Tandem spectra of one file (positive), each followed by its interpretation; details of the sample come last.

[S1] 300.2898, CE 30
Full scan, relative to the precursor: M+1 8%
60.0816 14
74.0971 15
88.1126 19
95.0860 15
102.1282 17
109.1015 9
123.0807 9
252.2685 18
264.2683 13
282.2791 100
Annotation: Composition C18H38NO2+; not identified further. Estimated probability 1.00. RT = 3.7 min.
Peaks:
95.0860: C7H11+
109.1015: C8H13+
123.0807: C8H11O+
252.2685: C17H34N+ (loss of CH4O2)
264.2683: C18H34N+ (loss of 2 H2O)
282.2791: C18H36NO+ (loss of H2O)

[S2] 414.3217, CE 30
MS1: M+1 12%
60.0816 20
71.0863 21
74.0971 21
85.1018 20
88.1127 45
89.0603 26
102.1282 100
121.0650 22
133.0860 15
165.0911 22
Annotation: Composition C23H44NO5+; not identified further. Estimated probability 1.00. RT = 3.7 min.
Peaks:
71.0863: C5H11+
85.1018: C6H13+
121.0650: C8H9O+
165.0911: C10H13O2+

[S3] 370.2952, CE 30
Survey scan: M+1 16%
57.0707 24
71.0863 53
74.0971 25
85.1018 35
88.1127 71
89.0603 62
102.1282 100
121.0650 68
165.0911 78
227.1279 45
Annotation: Composition C21H40NO4+; not identified further. Estimated probability 1.00. RT = 3.8 min.
Peaks:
57.0707: C4H9+
71.0863: C5H11+
85.1018: C6H13+
121.0650: C8H9O+
165.0911: C10H13O2+
227.1279: C12H19O4+

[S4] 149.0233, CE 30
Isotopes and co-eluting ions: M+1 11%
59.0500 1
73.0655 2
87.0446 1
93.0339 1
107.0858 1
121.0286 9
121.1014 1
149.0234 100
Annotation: Composition C8H5O3+; not identified further. Estimated probability 1.00. RT = 3.8 min.
Peaks:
93.0339: C6H5O+ (loss of C2O2)
121.0286: C7H5O2+ (loss of CO)
149.0234: C8H5O3+ (precursor)

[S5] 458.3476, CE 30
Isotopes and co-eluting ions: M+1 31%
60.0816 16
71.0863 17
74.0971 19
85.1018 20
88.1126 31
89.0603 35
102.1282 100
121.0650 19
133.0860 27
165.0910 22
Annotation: Composition C25H48NO6+; not identified further. Class: Benzene and substituted derivatives. Estimated probability 0.99. RT = 3.7 min.
Peaks:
71.0863: C5H11+
85.1018: C6H13+
121.0650: C8H9O+
165.0910: C10H13O2+

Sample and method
Species: Homo sapiens
Instrument: Thermo Q Exactive Orbitrap
This injection: extract: methanol/MTBE/water lipid extraction (upper MTBE phase); material: pancreatic cancer cells; strain: MiaPaCa-2; chromatography: Reversed phase; Cadenza CD-C18 HPLC column (3.0 μm) 2.0 mm i.d. x 150 mm length (Imtakt, CD025)
Project: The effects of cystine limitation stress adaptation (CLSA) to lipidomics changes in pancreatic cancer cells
